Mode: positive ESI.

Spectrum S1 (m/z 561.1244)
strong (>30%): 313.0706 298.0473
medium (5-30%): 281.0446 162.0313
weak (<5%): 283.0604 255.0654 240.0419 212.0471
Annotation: Ion C26H25O14+, likely [M+H]+ of C26H24O14; structure open. CE 27.5.
Candidates for C26H24O14 [M+H]+, with the chance of each: COc1cc2c(=O)c(-c3ccc4c(c3)OCO4)coc2cc1OC1OC(COC(=O)CC(=O)O)C(O)C(O)C1O (in silico) 17%; something else 83%
Annotated peaks: 162.0313 C9H6O3+•; 255.0654 C15H11O4+; 281.0446 C16H9O5+; 298.0473 C16H10O6+•; 313.0706 C17H13O6+

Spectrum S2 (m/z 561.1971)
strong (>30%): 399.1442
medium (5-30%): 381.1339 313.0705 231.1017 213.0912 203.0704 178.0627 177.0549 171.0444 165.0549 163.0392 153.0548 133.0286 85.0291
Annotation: Ion formula C28H33O12+; adduct and structure open. CE 27.5.
Annotated peaks: 85.0291 C4H5O2+; 133.0286 C8H5O2+; 153.0548 C8H9O3+; 163.0392 C9H7O3+; 165.0549 C9H9O3+; 171.0444 C11H7O2+; 177.0549 C10H9O3+; 178.0627 C10H10O3+•; 203.0704 C12H11O3+; 213.0912 C14H13O2+; 231.1017 C14H15O3+; 313.0705 C17H13O6+; 381.1339 C22H21O6+; 399.1442 C22H23O7+

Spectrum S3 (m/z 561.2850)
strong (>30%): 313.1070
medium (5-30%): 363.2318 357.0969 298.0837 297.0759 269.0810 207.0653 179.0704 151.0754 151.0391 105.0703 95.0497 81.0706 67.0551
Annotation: The ion is best explained as C34H41O7+. CE 27.5.
Annotated peaks: 67.0551 C5H7+; 81.0706 C6H9+; 95.0497 C6H7O+; 105.0703 C8H9+; 151.0391 C8H7O3+; 151.0754 C9H11O2+; 179.0704 C10H11O3+; 207.0653 C11H11O4+; 269.0810 C16H13O4+; 297.0759 C17H13O5+; 313.1070 C18H17O5+; 357.0969 C19H17O7+; 363.2318 C25H31O2+

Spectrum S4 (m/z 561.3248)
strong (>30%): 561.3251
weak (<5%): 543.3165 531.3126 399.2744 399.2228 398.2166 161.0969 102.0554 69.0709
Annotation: Unknown. CE 27.5.

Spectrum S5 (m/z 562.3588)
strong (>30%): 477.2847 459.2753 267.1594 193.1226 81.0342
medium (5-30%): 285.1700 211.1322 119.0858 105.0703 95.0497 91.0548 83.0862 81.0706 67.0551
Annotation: Ion C28H52NO10+, likely [M+NH4]+ of C28H48O10; structure open. CE 27.5.
Annotated peaks: 67.0551 C5H7+; 81.0342 C5H5O+; 81.0706 C6H9+; 83.0862 C6H11+; 91.0548 C7H7+; 95.0497 C6H7O+; 105.0703 C8H9+; 119.0858 C9H11+; 193.1226 C12H17O2+; 267.1594 C15H23O4+; 285.1700 C15H25O5+; 459.2753 C27H39O6+; 477.2847 C27H41O7+ loss of CH11NO3

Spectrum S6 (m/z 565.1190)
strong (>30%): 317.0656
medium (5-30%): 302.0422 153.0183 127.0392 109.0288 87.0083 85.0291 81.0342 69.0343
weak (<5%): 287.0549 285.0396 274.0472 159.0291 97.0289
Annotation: Isorhamnetin 3-(6''-malonylglucoside), COc1cc(-c2oc3cc(O)cc(O)c3c(=O)c2OC2OC(COC(=O)CC(=O)O)C(O)C(O)C2O)ccc1O or a close isomer (C25H24O15, [M+H]+). Likely class: Flavonoids. CE 27.5.
Candidates for C25H24O15 [M+H]+, with the chance of each: Isorhamnetin 3-(6''-malonylglucoside), COc1cc(-c2oc3cc(O)cc(O)c3c(=O)c2OC2OC(COC(=O)CC(=O)O)C(O)C(O)C2O)ccc1O 48%; something else 52%
Annotated peaks: 69.0343 C4H5O+; 81.0342 C5H5O+; 85.0291 C4H5O2+; 87.0083 C3H3O3+; 97.0289 C5H5O2+; 109.0288 C6H5O2+; 127.0392 C6H7O3+; 153.0183 C7H5O4+; 159.0291 C6H7O5+; 302.0422 C15H10O7+•; 317.0656 C16H13O7+

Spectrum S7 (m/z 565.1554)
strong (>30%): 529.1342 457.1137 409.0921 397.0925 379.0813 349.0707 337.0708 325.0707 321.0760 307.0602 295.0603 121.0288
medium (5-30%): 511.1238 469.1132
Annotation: Isoschaftoside, O=c1cc(-c2ccc(O)cc2)oc2c(C3OC(CO)C(O)C(O)C3O)c(O)c(C3OCC(O)C(O)C3O)c(O)c12 or a close isomer (C26H28O14, [M+H]+). Likely class: Flavonoids. CE 27.5.
Candidates for C26H28O14 [M+H]+, with the chance of each: Isoschaftoside, O=c1cc(-c2ccc(O)cc2)oc2c(C3OC(CO)C(O)C(O)C3O)c(O)c(C3OCC(O)C(O)C3O)c(O)c12 18%; Schaftoside, O=c1cc(-c2ccc(O)cc2)oc2c(C3OCC(O)C(O)C3O)c(O)c(C3OC(CO)C(O)C(O)C3O)c(O)c12 15%; something else 67%
Annotated peaks: 121.0288 C7H5O2+; 295.0603 C17H11O5+; 307.0602 C18H11O5+; 321.0760 C19H13O5+; 325.0707 C18H13O6+; 337.0708 C19H13O6+; 397.0925 C21H17O8+; 457.1137 C23H21O10+; 469.1132 C24H21O10+ loss of C2H8O4; 511.1238 C26H23O11+ loss of 3 H2O; 529.1342 C26H25O12+ loss of 2 H2O

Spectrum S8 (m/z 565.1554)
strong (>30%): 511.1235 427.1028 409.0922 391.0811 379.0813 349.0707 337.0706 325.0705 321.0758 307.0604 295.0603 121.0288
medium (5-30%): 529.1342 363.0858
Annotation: Isoschaftoside, O=c1cc(-c2ccc(O)cc2)oc2c(C3OC(CO)C(O)C(O)C3O)c(O)c(C3OCC(O)C(O)C3O)c(O)c12 or a close isomer (C26H28O14, [M+H]+). CE 27.5.
Candidates for C26H28O14 [M+H]+, with the chance of each: Isoschaftoside, O=c1cc(-c2ccc(O)cc2)oc2c(C3OC(CO)C(O)C(O)C3O)c(O)c(C3OCC(O)C(O)C3O)c(O)c12 18%; Schaftoside, O=c1cc(-c2ccc(O)cc2)oc2c(C3OCC(O)C(O)C3O)c(O)c(C3OC(CO)C(O)C(O)C3O)c(O)c12 15%; something else 67%
Annotated peaks: 121.0288 C7H5O2+; 295.0603 C17H11O5+; 307.0604 C18H11O5+; 321.0758 C19H13O5+; 325.0705 C18H13O6+; 337.0706 C19H13O6+; 427.1028 C22H19O9+; 511.1235 C26H23O11+ loss of 3 H2O; 529.1342 C26H25O12+ loss of 2 H2O

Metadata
Species named by the depositors: Amorpha fruticosa
Mass spectrometer: Q Exactive
Dataset: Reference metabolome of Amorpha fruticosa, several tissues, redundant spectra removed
